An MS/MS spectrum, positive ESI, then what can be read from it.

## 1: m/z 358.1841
ions = [(323.1466, 100, "C17H23O6+ loss of H2O + NH3"), (323.1100, 74), (341.1205, 65), (305.1362, 63, "C17H21O5+ loss of 2 H2O + NH3"), (341.1576, 56, "C17H25O7+ loss of NH3"), (309.0947, 54), (277.1414, 52, "C16H21O4+ loss of CH7NO3"), (263.0907, 50, "C14H15O5+ loss of C3H13NO2"), (245.1159, 50, "C15H17O3+"), (291.1204, 45, "C16H19O5+ loss of CH9NO2")]
Ion C17H28NO7+, likely [M+NH4]+ of C17H24O7; structure open. Confidence 0.96. RT = 314 s

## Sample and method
Listed for the study as a whole: environmental samples, Synechococcus
Instrument: Q Exactive Plus
Preparation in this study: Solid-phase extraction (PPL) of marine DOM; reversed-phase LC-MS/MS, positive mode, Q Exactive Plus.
Method: positive mode MS2, Q Exactive Plus
Material: marine dissolved organic matter
Study: DOM Inter-Laboratory-LCMS-2021-Lab030
Tags: DOM, Interlab study
MassIVE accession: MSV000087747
